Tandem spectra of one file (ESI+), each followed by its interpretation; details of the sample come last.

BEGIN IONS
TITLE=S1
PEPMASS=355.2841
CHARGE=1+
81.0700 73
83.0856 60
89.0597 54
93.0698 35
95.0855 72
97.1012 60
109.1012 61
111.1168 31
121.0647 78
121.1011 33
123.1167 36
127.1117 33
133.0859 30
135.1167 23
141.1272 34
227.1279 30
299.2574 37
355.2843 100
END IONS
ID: The ion is C21H39O4+. Retention 6.3 min.
Peak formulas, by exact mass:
355.2843 C21H39O4+ precursor
299.2574 C18H35O3+
227.1279 C12H19O4+
141.1272 C9H17O+
135.1167 C10H15+
127.1117 C8H15O+
121.0647 C8H9O+
111.1168 C8H15+
109.1012 C8H13+
97.1012 C7H13+
95.0855 C7H11+
93.0698 C7H9+
83.0856 C6H11+
81.0700 C6H9+

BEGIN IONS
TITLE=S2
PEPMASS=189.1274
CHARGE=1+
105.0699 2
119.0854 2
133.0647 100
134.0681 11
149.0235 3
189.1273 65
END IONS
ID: The ion is C13H17O+. Retention 6.9 min.
Peak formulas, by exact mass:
189.1273 C13H17O+ precursor
133.0647 C9H9O+

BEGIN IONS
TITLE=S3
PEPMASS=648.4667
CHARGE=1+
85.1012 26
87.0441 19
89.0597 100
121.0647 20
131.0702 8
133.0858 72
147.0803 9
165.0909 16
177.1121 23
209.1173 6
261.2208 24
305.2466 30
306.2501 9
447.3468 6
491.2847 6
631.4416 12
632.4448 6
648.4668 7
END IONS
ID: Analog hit: Nonoxynol-9 | CCCCCCCCCc1ccc(OCCOCCOCCOCCOCCOCCOCCOCCOCCO)cc1 | [M+NH4]+ | delta +14.0157 | +CH2. Formula C34H62O10, [M+NH4]+. Probably one more CH2 (methylated form or homolog); the site is not known. The link is tentative. Retention 6.5 min.
Peak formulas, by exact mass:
648.4668 C34H66NO10+ precursor
631.4416 C34H63O10+
491.2847 C24H43O10+
305.2466 C20H33O2+
261.2208 C18H29O+
209.1173 C12H17O3+
165.0909 C10H13O2+
147.0803 C10H11O+
131.0702 C6H11O3+
121.0647 C8H9O+
87.0441 C4H7O2+
85.1012 C6H13+

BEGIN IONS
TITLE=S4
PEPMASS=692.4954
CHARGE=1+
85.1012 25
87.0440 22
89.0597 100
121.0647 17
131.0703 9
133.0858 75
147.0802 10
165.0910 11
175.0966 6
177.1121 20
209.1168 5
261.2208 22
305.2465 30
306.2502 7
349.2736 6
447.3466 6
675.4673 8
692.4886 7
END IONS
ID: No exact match. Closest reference: Nonoxynol-9, CCCCCCCCCc1ccc(OCCOCCOCCOCCOCCOCCOCCOCCOCCO)cc1 ([M+NH4]+ 634.4525), shifted by +58.0419 (+C3H6O). That gives C36H66O11 ([M+NH4]+). The formula is firmer than the structure. Retention 6.5 min.
Peak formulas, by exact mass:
692.4886 C36H70NO11+ precursor
675.4673 C36H67O11+
349.2736 C22H37O3+
305.2465 C20H33O2+
209.1168 C12H17O3+
177.1121 C8H17O4+
175.0966 C8H15O4+
165.0910 C10H13O2+
147.0802 C10H11O+
133.0858 C6H13O3+
131.0703 C6H11O3+
121.0647 C8H9O+
89.0597 C4H9O2+
87.0440 C4H7O2+
85.1012 C6H13+

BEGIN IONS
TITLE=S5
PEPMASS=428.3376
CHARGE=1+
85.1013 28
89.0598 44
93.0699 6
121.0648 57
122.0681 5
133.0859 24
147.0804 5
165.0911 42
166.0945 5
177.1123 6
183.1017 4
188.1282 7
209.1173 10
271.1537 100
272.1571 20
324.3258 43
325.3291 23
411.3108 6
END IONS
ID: The ion is C24H46NO5+. Retention 6.7 min.
Peak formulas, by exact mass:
411.3108 C24H43O5+
324.3258 C21H42NO+
271.1537 C14H23O5+
209.1173 C12H17O3+
188.1282 C9H18NO3+
183.1017 C10H15O3+
165.0911 C10H13O2+
147.0804 C10H11O+
121.0648 C8H9O+
93.0699 C7H9+
85.1013 C6H13+

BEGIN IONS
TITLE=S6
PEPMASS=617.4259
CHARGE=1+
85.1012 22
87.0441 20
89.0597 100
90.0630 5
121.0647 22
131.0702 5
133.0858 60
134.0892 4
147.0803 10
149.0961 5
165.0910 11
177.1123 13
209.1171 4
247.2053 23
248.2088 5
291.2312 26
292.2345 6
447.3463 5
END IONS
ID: Nonoxynol-9, CCCCCCCCCc1ccc(OCCOCCOCCOCCOCCOCCOCCOCCOCCO)cc1 or a close isomer (C33H60O10, [M+H]+). Likely class: Phenol ethers. Retention 6.3 min.
Peak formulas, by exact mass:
291.2312 C19H31O2+
247.2053 C17H27O+
209.1171 C12H17O3+
177.1123 C8H17O4+
165.0910 C10H13O2+
149.0961 C10H13O+
147.0803 C10H11O+
133.0858 C6H13O3+
131.0702 C6H11O3+
121.0647 C8H9O+
89.0597 C4H9O2+
87.0441 C4H7O2+
85.1012 C6H13+
Ranked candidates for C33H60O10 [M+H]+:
Nonoxynol-9, CCCCCCCCCc1ccc(OCCOCCOCCOCCOCCOCCOCCOCCOCCO)cc1 (0.38)
CCC(C)CC(C)(CC)c1ccc(OCCOCCOCCOCCOCCOCCOCCOCCOCCO)cc1 (0.13)
CCC(C)CCC(CC)c1ccc(OCCOCCOCCOCCOCCOCCOCCOCCOCCO)cc1 (0.09)
CCCCCCC(C)(C)c1ccc(OCCOCCOCCOCCOCCOCCOCCOCCOCCO)cc1 (0.06)
none of these (0.34)

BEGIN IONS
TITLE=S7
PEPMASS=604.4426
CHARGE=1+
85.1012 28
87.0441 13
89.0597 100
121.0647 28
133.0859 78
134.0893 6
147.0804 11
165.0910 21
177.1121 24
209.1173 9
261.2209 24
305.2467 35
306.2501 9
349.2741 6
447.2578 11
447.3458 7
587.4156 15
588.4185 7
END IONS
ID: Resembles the [M+NH4]+ spectrum of Nonoxynol-9 (CCCCCCCCCc1ccc(OCCOCCOCCOCCOCCOCCOCCOCCOCCO)cc1, m/z 634.4525); the precursor differs by -CH2O. So [M+NH4]+ of C32H58O9. The scaffold is a hypothesis. Retention 6.6 min.
Peak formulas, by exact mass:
587.4156 C32H59O9+
305.2467 C20H33O2+
261.2209 C18H29O+
209.1173 C12H17O3+
165.0910 C10H13O2+
147.0804 C10H11O+
121.0647 C8H9O+
87.0441 C4H7O2+
85.1012 C6H13+

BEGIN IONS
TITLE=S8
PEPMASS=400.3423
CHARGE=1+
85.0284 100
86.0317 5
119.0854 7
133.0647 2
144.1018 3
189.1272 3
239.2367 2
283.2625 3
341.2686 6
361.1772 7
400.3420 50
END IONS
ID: The ion is C23H46NO4+. Likely class: Fatty Acyls. Retention 6.9 min.
Peak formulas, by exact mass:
400.3420 C23H46NO4+ precursor
341.2686 C20H37O4+
119.0854 C9H11+
85.0284 C4H5O2+

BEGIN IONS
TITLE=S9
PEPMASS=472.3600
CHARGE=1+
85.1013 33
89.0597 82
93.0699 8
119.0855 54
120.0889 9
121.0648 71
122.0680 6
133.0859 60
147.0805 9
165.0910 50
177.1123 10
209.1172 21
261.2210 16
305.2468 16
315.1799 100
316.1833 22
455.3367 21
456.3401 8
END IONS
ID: Ion C26H50NO6+, likely [M+NH4]+ of C26H46O6; structure open. Likely class: Benzene and substituted derivatives. Retention 6.6 min.
Peak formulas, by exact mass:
455.3367 C26H47O6+
315.1799 C16H27O6+
209.1172 C12H17O3+
165.0910 C10H13O2+
147.0805 C10H11O+
121.0648 C8H9O+
119.0855 C9H11+
93.0699 C7H9+
85.1013 C6H13+
Ranked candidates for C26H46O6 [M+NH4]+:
CCCCCCCC(C)(C)c1ccc(OCCOCCOCCOCCOCCO)cc1 (in silico) (0.07)
CCCCCCCCCCc1ccc(OCCOCCOCCOCCOCCO)cc1 (in silico) (0.06)
none of these (0.87)

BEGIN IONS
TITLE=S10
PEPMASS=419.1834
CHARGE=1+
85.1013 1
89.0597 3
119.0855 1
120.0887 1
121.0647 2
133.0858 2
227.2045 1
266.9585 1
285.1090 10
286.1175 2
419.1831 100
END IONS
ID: The ion is C24H28NaO5+. Another ion of the same compound would help confirm this. Retention 6.3 min.
Peak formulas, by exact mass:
419.1831 C24H28NaO5+ precursor
286.1175 C15H19NaO4+•
285.1090 C15H18NaO4+
121.0647 C8H9O+
119.0855 C9H11+
85.1013 C6H13+

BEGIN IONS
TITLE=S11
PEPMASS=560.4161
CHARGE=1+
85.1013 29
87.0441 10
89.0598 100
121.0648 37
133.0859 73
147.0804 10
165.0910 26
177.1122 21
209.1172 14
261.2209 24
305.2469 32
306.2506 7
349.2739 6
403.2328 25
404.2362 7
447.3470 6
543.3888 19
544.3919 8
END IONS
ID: Ion C30H58NO8+, likely [M+NH4]+ of C30H54O8; structure open. Retention 6.7 min.
Peak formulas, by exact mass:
543.3888 C30H55O8+
447.3470 C28H47O4+
403.2328 C20H35O8+
305.2469 C20H33O2+
261.2209 C18H29O+
209.1172 C12H17O3+
165.0910 C10H13O2+
147.0804 C10H11O+
121.0648 C8H9O+
87.0441 C4H7O2+
85.1013 C6H13+

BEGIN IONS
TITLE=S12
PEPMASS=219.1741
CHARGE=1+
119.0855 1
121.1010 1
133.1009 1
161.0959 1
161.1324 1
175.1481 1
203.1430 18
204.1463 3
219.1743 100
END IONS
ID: Ion C15H23O+, likely [M+H]+ of C15H22O; structure open. Retention 6.3 min.
Peak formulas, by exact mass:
219.1743 C15H23O+ precursor
203.1430 C14H19O+
161.1324 C12H17+
161.0959 C11H13O+
133.1009 C10H13+
119.0855 C9H11+
Ranked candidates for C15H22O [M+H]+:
3,5-Di-tert-butylbenzaldehyde, CC(C)(C)c1cc(C=O)cc(C(C)(C)C)c1 (0.24)
none of these (0.76)

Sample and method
Listed for the study as a whole: Homo sapiens, Propionibacterium acnes
Instrument: Q Exactive
Preparation in this study: Hair follicle extracts analysed by LC-MS/MS on a Q Exactive (untargeted); targeted detection on a triple quadrupole.
Dataset: hair follicles propimycin detection
